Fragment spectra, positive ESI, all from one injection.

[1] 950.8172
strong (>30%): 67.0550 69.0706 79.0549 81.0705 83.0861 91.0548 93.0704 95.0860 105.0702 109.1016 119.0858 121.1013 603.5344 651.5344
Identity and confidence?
Lipid: TG 58:7 (C61H104O6, [M+NH4]+). Retention 18.5 min.
Fragment ions: m/z 121.1013 C9H13+; m/z 119.0858 C9H11+; m/z 109.1016 C8H13+; m/z 105.0702 C8H9+; m/z 95.0860 C7H11+; m/z 93.0704 C7H9+; m/z 91.0548 C7H7+; m/z 83.0861 C6H11+; m/z 81.0705 C6H9+; m/z 79.0549 C6H7+; m/z 69.0706 C5H9+; m/z 67.0550 C5H7+

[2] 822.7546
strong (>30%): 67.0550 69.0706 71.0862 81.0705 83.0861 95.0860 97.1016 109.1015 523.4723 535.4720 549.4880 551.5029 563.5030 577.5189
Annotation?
Lipid: TG 48:1 (C51H96O6, [M+NH4]+). Retention 18.5 min.
Fragment ions: m/z 549.4880 C35H65O4+; m/z 535.4720 C34H63O4+; m/z 523.4723 C33H63O4+; m/z 109.1015 C8H13+; m/z 97.1016 C7H13+; m/z 95.0860 C7H11+; m/z 83.0861 C6H11+; m/z 81.0705 C6H9+; m/z 71.0862 C5H11+; m/z 69.0706 C5H9+; m/z 67.0550 C5H7+

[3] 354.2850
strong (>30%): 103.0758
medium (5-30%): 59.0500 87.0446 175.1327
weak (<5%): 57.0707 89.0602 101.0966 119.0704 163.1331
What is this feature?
Likely formula C17H36O6 ([M+NH4]+, ion C17H40NO6+). Confidence 0.95. Retention 18.5 min.
Structure candidates for C17H36O6 [M+NH4]+, most likely first: CCCCOCCOCCOCOCCOCCOCCCC 0.42; other 0.58
Fragment ions: m/z 175.1327 C9H19O3+; m/z 103.0758 C5H11O2+; m/z 101.0966 C6H13O+; m/z 87.0446 C4H7O2+; m/z 59.0500 C3H7O+

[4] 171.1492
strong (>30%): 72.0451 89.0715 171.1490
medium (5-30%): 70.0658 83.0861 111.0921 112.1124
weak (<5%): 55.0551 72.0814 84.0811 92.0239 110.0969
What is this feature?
Likely formula C9H18N2O ([M+H]+, ion C9H19N2O+). Confidence 0.92. Retention 18.5 min.
Structure candidates for C9H18N2O [M+H]+, most likely first: 3-Cyclohexyl-1,1-dimethylurea, CN(C)C(=O)NC1CCCCC1 0.28; other 0.72
Fragment ions: m/z 171.1490 C9H19N2O+ (precursor); m/z 112.1124 C7H14N+; m/z 111.0921 C6H11N2+; m/z 110.0969 C7H12N+; m/z 89.0715 C3H9N2O+; m/z 84.0811 C5H10N+; m/z 83.0861 C6H11+; m/z 72.0451 C3H6NO+; m/z 70.0658 C4H8N+; m/z 55.0551 C4H7+

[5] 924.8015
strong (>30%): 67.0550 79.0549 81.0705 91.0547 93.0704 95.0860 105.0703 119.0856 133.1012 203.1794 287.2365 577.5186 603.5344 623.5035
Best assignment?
Level 3: TG 56:6 | C59H102O6 | [M+NH4]+. Only the total of carbons and double bonds is known. Retention 18.6 min.
Fragment ions: m/z 623.5035 C41H67O4+; m/z 203.1794 C15H23+; m/z 133.1012 C10H13+; m/z 119.0856 C9H11+; m/z 105.0703 C8H9+; m/z 95.0860 C7H11+; m/z 93.0704 C7H9+; m/z 91.0547 C7H7+; m/z 81.0705 C6H9+; m/z 79.0549 C6H7+; m/z 67.0550 C5H7+

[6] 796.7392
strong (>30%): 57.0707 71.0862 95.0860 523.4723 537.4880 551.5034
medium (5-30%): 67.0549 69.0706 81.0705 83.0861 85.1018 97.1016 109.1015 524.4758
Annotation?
Level 3: TG 46:0 | C49H94O6 | [M+NH4]+. Sum composition; the individual chains are not resolved. Retention 18.6 min.
Fragment ions: m/z 551.5034 C35H67O4+; m/z 537.4880 C34H65O4+; m/z 523.4723 C33H63O4+; m/z 109.1015 C8H13+; m/z 97.1016 C7H13+; m/z 95.0860 C7H11+; m/z 85.1018 C6H13+; m/z 83.0861 C6H11+; m/z 81.0705 C6H9+; m/z 71.0862 C5H11+; m/z 69.0706 C5H9+; m/z 67.0549 C5H7+; m/z 57.0707 C4H9+

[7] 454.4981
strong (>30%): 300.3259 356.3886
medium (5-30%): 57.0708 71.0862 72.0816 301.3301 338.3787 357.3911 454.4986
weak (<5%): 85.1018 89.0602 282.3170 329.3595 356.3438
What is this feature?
Ion formula C30H64NO+; adduct and structure open. Confidence 0.95. Retention 18.6 min.
Fragment ions: m/z 454.4986 C30H64NO+ (precursor); m/z 356.3886 C23H50NO+; m/z 338.3787 C23H48N+; m/z 72.0816 C4H10N+; m/z 71.0862 C5H11+; m/z 57.0708 C4H9+

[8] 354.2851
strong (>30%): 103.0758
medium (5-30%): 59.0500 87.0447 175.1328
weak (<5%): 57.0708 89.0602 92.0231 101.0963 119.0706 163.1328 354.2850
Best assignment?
Likely formula C17H36O6 ([M+NH4]+, ion C17H40NO6+). Likely class: Organooxygen compounds. Confidence 0.95. Retention 18.7 min.
Structure candidates for C17H36O6 [M+NH4]+, most likely first: CCCCOCCOCCOCOCCOCCOCCCC 0.42; other 0.58
Fragment ions: m/z 354.2850 C17H40NO6+ (precursor); m/z 175.1328 C9H19O3+; m/z 103.0758 C5H11O2+; m/z 101.0963 C6H13O+; m/z 87.0447 C4H7O2+; m/z 59.0500 C3H7O+

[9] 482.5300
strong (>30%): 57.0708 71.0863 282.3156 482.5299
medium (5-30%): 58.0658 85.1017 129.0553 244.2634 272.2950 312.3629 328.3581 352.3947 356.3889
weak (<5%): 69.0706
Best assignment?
Ion formula C32H68NO+; adduct and structure open. Confidence 0.99. Retention 18.7 min.
Fragment ions: m/z 482.5299 C32H68NO+ (precursor); m/z 356.3889 C23H50NO+; m/z 352.3947 C24H50N+; m/z 328.3581 C21H46NO+; m/z 312.3629 C21H46N+; m/z 282.3156 C19H40N+; m/z 272.2950 C17H38NO+; m/z 244.2634 C15H34NO+; m/z 85.1017 C6H13+; m/z 71.0863 C5H11+; m/z 69.0706 C5H9+; m/z 58.0658 C3H8N+; m/z 57.0708 C4H9+

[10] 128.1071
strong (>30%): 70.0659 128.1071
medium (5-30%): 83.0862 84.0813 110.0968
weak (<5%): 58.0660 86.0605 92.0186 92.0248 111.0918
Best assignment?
Ion formula C7H14NO+; adduct and structure open. Confidence 0.99. Retention 18.7 min.
Fragment ions: m/z 128.1071 C7H14NO+ (precursor); m/z 110.0968 C7H12N+; m/z 84.0813 C5H10N+; m/z 83.0862 C6H11+; m/z 70.0659 C4H8N+

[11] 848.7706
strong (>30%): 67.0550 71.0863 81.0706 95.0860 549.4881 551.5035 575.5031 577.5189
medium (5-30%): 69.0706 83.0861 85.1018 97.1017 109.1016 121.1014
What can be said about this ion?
triacylglycerol; TG 50:2; C53H98O6; [M+NH4]+. Retention 18.7 min.
Fragment ions: m/z 551.5035 C35H67O4+; m/z 549.4881 C35H65O4+; m/z 121.1014 C9H13+; m/z 109.1016 C8H13+; m/z 97.1017 C7H13+; m/z 95.0860 C7H11+; m/z 85.1018 C6H13+; m/z 83.0861 C6H11+; m/z 81.0706 C6H9+; m/z 71.0863 C5H11+; m/z 69.0706 C5H9+; m/z 67.0550 C5H7+

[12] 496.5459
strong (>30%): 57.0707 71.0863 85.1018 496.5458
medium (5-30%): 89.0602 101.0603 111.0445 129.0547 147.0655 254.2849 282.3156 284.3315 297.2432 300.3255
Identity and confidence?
Ion formula C33H70NO+; adduct and structure open. Confidence 0.91. Retention 18.7 min.
Fragment ions: m/z 496.5458 C33H70NO+ (precursor); m/z 284.3315 C19H42N+; m/z 282.3156 C19H40N+; m/z 254.2849 C17H36N+; m/z 85.1018 C6H13+; m/z 71.0863 C5H11+; m/z 57.0707 C4H9+

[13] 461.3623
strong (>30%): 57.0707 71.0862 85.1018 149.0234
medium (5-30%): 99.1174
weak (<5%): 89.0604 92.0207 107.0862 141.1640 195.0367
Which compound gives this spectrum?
Ion formula C29H49O4+; adduct and structure open. Likely class: Benzene and substituted derivatives. Confidence 1.00. Retention 18.7 min.
Fragment ions: m/z 149.0234 C8H5O3+; m/z 141.1640 C10H21+; m/z 99.1174 C7H15+; m/z 85.1018 C6H13+; m/z 71.0862 C5H11+; m/z 57.0707 C4H9+

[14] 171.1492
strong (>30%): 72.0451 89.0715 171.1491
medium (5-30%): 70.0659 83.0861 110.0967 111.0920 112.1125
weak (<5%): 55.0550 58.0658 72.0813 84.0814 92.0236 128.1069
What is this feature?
Likely formula C9H18N2O ([M+H]+, ion C9H19N2O+). Confidence 0.92. Retention 18.7 min.
Structure candidates for C9H18N2O [M+H]+, most likely first: 3-Cyclohexyl-1,1-dimethylurea, CN(C)C(=O)NC1CCCCC1 0.28; other 0.72
Fragment ions: m/z 171.1491 C9H19N2O+ (precursor); m/z 112.1125 C7H14N+; m/z 111.0920 C6H11N2+; m/z 110.0967 C7H12N+; m/z 89.0715 C3H9N2O+; m/z 84.0814 C5H10N+; m/z 83.0861 C6H11+; m/z 72.0451 C3H6NO+; m/z 70.0659 C4H8N+; m/z 55.0550 C4H7+

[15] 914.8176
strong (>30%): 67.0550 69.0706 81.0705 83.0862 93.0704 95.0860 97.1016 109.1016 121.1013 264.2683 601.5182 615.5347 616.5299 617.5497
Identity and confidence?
Ion formula C58H108NO6+; adduct and structure open. Likely class: Glycerolipids. Confidence 0.99. Retention 18.7 min.
Fragment ions: m/z 616.5299 C39H70NO4+; m/z 615.5347 C40H71O4+; m/z 121.1013 C9H13+; m/z 109.1016 C8H13+; m/z 97.1016 C7H13+; m/z 95.0860 C7H11+; m/z 93.0704 C7H9+; m/z 83.0862 C6H11+; m/z 81.0705 C6H9+; m/z 69.0706 C5H9+; m/z 67.0550 C5H7+

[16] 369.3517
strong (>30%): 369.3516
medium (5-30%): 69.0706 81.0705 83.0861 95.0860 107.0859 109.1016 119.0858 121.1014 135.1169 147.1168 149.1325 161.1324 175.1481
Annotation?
Ion formula C27H45+; adduct and structure open. Possibly formed in the source. Confidence 1.00. Retention 18.7 min.
Fragment ions: m/z 369.3516 C27H45+ (precursor); m/z 175.1481 C13H19+; m/z 161.1324 C12H17+; m/z 149.1325 C11H17+; m/z 147.1168 C11H15+; m/z 135.1169 C10H15+; m/z 121.1014 C9H13+; m/z 119.0858 C9H11+; m/z 109.1016 C8H13+; m/z 107.0859 C8H11+; m/z 95.0860 C7H11+; m/z 83.0861 C6H11+; m/z 81.0705 C6H9+; m/z 69.0706 C5H9+

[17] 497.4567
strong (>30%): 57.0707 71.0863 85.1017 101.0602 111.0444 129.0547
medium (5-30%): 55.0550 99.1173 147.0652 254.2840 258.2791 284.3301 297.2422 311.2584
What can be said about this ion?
Ion formula C31H61O4+; adduct and structure open. Confidence 0.99. Retention 18.8 min.
Fragment ions: m/z 311.2584 C19H35O3+; m/z 147.0652 C6H11O4+; m/z 129.0547 C6H9O3+; m/z 111.0444 C6H7O2+; m/z 101.0602 C5H9O2+; m/z 99.1173 C7H15+; m/z 85.1017 C6H13+; m/z 71.0863 C5H11+; m/z 57.0707 C4H9+; m/z 55.0550 C4H7+

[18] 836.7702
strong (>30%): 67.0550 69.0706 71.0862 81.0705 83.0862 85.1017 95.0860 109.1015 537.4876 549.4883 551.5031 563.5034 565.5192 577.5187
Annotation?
Lipid: TG 49:1 (C52H98O6, [M+NH4]+). Retention 18.8 min.
Fragment ions: m/z 565.5192 C36H69O4+; m/z 563.5034 C36H67O4+; m/z 549.4883 C35H65O4+; m/z 537.4876 C34H65O4+; m/z 109.1015 C8H13+; m/z 95.0860 C7H11+; m/z 85.1017 C6H13+; m/z 83.0862 C6H11+; m/z 81.0705 C6H9+; m/z 71.0862 C5H11+; m/z 69.0706 C5H9+; m/z 67.0550 C5H7+

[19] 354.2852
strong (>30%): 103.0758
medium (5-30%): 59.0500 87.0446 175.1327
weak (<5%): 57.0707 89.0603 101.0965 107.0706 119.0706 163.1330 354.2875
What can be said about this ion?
Likely formula C17H36O6 ([M+NH4]+, ion C17H40NO6+). Confidence 0.95. Retention 18.8 min.
Structure candidates for C17H36O6 [M+NH4]+, most likely first: CCCCOCCOCCOCOCCOCCOCCCC 0.42; other 0.58
Fragment ions: m/z 354.2875 C17H40NO6+ (precursor); m/z 175.1327 C9H19O3+; m/z 103.0758 C5H11O2+; m/z 87.0446 C4H7O2+; m/z 59.0500 C3H7O+

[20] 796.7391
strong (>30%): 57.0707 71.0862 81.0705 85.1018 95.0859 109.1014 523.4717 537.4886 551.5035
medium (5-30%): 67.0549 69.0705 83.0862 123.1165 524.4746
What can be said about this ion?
Lipid: TG 46:0 (C49H94O6, [M+NH4]+). Retention 18.8 min.
Fragment ions: m/z 551.5035 C35H67O4+; m/z 537.4886 C34H65O4+; m/z 123.1165 C9H15+; m/z 109.1014 C8H13+; m/z 95.0859 C7H11+; m/z 85.1018 C6H13+; m/z 83.0862 C6H11+; m/z 81.0705 C6H9+; m/z 71.0862 C5H11+; m/z 69.0705 C5H9+; m/z 67.0549 C5H7+; m/z 57.0707 C4H9+

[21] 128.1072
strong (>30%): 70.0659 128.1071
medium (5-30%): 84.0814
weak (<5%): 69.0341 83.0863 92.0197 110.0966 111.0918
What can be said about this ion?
Ion formula C7H14NO+; adduct and structure open. Confidence 0.99. Retention 18.8 min.
Fragment ions: m/z 128.1071 C7H14NO+ (precursor); m/z 110.0966 C7H12N+; m/z 84.0814 C5H10N+; m/z 83.0863 C6H11+; m/z 70.0659 C4H8N+

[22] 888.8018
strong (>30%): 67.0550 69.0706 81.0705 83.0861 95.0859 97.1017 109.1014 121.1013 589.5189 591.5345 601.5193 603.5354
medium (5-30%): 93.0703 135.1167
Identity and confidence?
Level 3: TG 53:3 | C56H102O6 | [M+NH4]+. Retention 18.8 min.
Fragment ions: m/z 603.5354 C39H71O4+; m/z 601.5193 C39H69O4+; m/z 591.5345 C38H71O4+; m/z 589.5189 C38H69O4+; m/z 135.1167 C10H15+; m/z 121.1013 C9H13+; m/z 109.1014 C8H13+; m/z 97.1017 C7H13+; m/z 95.0859 C7H11+; m/z 93.0703 C7H9+; m/z 83.0861 C6H11+; m/z 81.0705 C6H9+; m/z 69.0706 C5H9+; m/z 67.0550 C5H7+

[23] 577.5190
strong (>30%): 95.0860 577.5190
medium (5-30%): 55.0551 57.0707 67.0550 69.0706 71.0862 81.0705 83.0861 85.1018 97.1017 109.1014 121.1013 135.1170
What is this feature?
Ion formula C37H69O4+; adduct and structure open. Confidence 1.00. Retention 18.9 min.
Fragment ions: m/z 577.5190 C37H69O4+ (precursor); m/z 135.1170 C10H15+; m/z 121.1013 C9H13+; m/z 109.1014 C8H13+; m/z 97.1017 C7H13+; m/z 95.0860 C7H11+; m/z 85.1018 C6H13+; m/z 83.0861 C6H11+; m/z 81.0705 C6H9+; m/z 71.0862 C5H11+; m/z 69.0706 C5H9+; m/z 67.0550 C5H7+; m/z 57.0707 C4H9+; m/z 55.0551 C4H7+

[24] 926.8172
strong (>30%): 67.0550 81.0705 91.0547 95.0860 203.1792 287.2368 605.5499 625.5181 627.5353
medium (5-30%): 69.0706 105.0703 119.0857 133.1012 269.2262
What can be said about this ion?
[M+NH4]+ of TG 56:5, C59H104O6 (rule-based lipid annotation). Retention 18.9 min.
Fragment ions: m/z 627.5353 C41H71O4+; m/z 203.1792 C15H23+; m/z 133.1012 C10H13+; m/z 119.0857 C9H11+; m/z 105.0703 C8H9+; m/z 95.0860 C7H11+; m/z 91.0547 C7H7+; m/z 81.0705 C6H9+; m/z 69.0706 C5H9+; m/z 67.0550 C5H7+

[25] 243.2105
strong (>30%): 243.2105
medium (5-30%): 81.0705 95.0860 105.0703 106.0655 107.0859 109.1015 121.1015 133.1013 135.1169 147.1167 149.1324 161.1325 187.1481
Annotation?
Ion formula C18H27+; adduct and structure open. Confidence 1.00. Retention 18.9 min.
Fragment ions: m/z 243.2105 C18H27+ (precursor); m/z 187.1481 C14H19+; m/z 161.1325 C12H17+; m/z 149.1324 C11H17+; m/z 147.1167 C11H15+; m/z 135.1169 C10H15+; m/z 133.1013 C10H13+; m/z 121.1015 C9H13+; m/z 109.1015 C8H13+; m/z 107.0859 C8H11+; m/z 105.0703 C8H9+; m/z 95.0860 C7H11+; m/z 81.0705 C6H9+

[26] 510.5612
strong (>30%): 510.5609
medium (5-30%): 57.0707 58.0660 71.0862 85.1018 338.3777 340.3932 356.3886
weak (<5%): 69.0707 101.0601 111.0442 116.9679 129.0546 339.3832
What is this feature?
Ion formula C34H72NO+; adduct and structure open. Confidence 0.93. Retention 18.9 min.
Fragment ions: m/z 510.5609 C34H72NO+ (precursor); m/z 356.3886 C23H50NO+; m/z 85.1018 C6H13+; m/z 71.0862 C5H11+; m/z 69.0707 C5H9+; m/z 58.0660 C3H8N+; m/z 57.0707 C4H9+

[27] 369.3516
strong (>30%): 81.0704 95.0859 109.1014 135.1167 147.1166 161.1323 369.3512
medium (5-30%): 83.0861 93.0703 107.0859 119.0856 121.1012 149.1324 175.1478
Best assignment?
Ion formula C27H45+; adduct and structure open. Likely class: Steroids and steroid derivatives. Possibly formed in the source. Confidence 1.00. Retention 18.9 min.
Fragment ions: m/z 369.3512 C27H45+ (precursor); m/z 175.1478 C13H19+; m/z 161.1323 C12H17+; m/z 149.1324 C11H17+; m/z 147.1166 C11H15+; m/z 135.1167 C10H15+; m/z 121.1012 C9H13+; m/z 119.0856 C9H11+; m/z 109.1014 C8H13+; m/z 107.0859 C8H11+; m/z 95.0859 C7H11+; m/z 93.0703 C7H9+; m/z 83.0861 C6H11+; m/z 81.0704 C6H9+

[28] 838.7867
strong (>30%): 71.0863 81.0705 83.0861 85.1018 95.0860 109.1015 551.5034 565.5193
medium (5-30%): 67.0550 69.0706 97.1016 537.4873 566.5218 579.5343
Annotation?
Lipid: TG 49:0 (C52H100O6, [M+NH4]+). Retention 18.9 min.
Fragment ions: m/z 565.5193 C36H69O4+; m/z 551.5034 C35H67O4+; m/z 109.1015 C8H13+; m/z 97.1016 C7H13+; m/z 95.0860 C7H11+; m/z 85.1018 C6H13+; m/z 83.0861 C6H11+; m/z 81.0705 C6H9+; m/z 71.0863 C5H11+; m/z 69.0706 C5H9+; m/z 67.0550 C5H7+

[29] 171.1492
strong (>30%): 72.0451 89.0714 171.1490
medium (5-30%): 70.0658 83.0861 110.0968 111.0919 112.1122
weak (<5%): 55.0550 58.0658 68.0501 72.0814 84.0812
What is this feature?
Likely formula C9H18N2O ([M+H]+, ion C9H19N2O+). Confidence 0.92. Retention 18.9 min.
Structure candidates for C9H18N2O [M+H]+, most likely first: 3-Cyclohexyl-1,1-dimethylurea, CN(C)C(=O)NC1CCCCC1 0.28; other 0.72
Fragment ions: m/z 171.1490 C9H19N2O+ (precursor); m/z 112.1122 C7H14N+; m/z 111.0919 C6H11N2+; m/z 110.0968 C7H12N+; m/z 89.0714 C3H9N2O+; m/z 84.0812 C5H10N+; m/z 83.0861 C6H11+; m/z 72.0451 C3H6NO+; m/z 70.0658 C4H8N+; m/z 55.0550 C4H7+

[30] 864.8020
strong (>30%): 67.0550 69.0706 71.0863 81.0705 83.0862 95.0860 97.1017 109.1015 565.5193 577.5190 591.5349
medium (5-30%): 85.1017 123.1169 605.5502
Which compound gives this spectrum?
Level 3: TG 51:1 | C54H102O6 | [M+NH4]+. Retention 18.9 min.
Fragment ions: m/z 605.5502 C39H73O4+; m/z 591.5349 C38H71O4+; m/z 577.5190 C37H69O4+; m/z 565.5193 C36H69O4+; m/z 123.1169 C9H15+; m/z 109.1015 C8H13+; m/z 97.1017 C7H13+; m/z 95.0860 C7H11+; m/z 85.1017 C6H13+; m/z 83.0862 C6H11+; m/z 81.0705 C6H9+; m/z 71.0863 C5H11+; m/z 69.0706 C5H9+; m/z 67.0550 C5H7+

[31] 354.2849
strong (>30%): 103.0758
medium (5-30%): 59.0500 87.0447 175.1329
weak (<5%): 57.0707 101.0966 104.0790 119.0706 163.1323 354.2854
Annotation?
Likely formula C17H36O6 ([M+NH4]+, ion C17H40NO6+). Confidence 0.95. Retention 19.0 min.
Structure candidates for C17H36O6 [M+NH4]+, most likely first: CCCCOCCOCCOCOCCOCCOCCCC 0.42; other 0.58
Fragment ions: m/z 354.2854 C17H40NO6+ (precursor); m/z 175.1329 C9H19O3+; m/z 103.0758 C5H11O2+; m/z 87.0447 C4H7O2+; m/z 59.0500 C3H7O+

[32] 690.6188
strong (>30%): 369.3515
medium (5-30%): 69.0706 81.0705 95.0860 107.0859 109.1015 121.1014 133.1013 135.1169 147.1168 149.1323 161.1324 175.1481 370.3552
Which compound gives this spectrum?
Level 3: CE 20:4 | C47H76O2 | [M+NH4]+. Retention 19.0 min.
Fragment ions: m/z 369.3515 C27H45+; m/z 175.1481 C13H19+; m/z 161.1324 C12H17+; m/z 149.1323 C11H17+; m/z 147.1168 C11H15+; m/z 135.1169 C10H15+; m/z 133.1013 C10H13+; m/z 121.1014 C9H13+; m/z 109.1015 C8H13+; m/z 107.0859 C8H11+; m/z 95.0860 C7H11+; m/z 81.0705 C6H9+; m/z 69.0706 C5H9+

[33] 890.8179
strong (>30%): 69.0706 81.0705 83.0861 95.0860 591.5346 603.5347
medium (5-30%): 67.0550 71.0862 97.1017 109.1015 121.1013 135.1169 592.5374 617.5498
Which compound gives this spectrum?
triacylglycerol; TG 53:2; C56H104O6; [M+NH4]+. Retention 19.0 min.
Fragment ions: m/z 603.5347 C39H71O4+; m/z 591.5346 C38H71O4+; m/z 135.1169 C10H15+; m/z 121.1013 C9H13+; m/z 109.1015 C8H13+; m/z 97.1017 C7H13+; m/z 95.0860 C7H11+; m/z 83.0861 C6H11+; m/z 81.0705 C6H9+; m/z 71.0862 C5H11+; m/z 69.0706 C5H9+; m/z 67.0550 C5H7+

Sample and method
Species: Homo sapiens
Mass spectrometer: Q-Exactive MS
Study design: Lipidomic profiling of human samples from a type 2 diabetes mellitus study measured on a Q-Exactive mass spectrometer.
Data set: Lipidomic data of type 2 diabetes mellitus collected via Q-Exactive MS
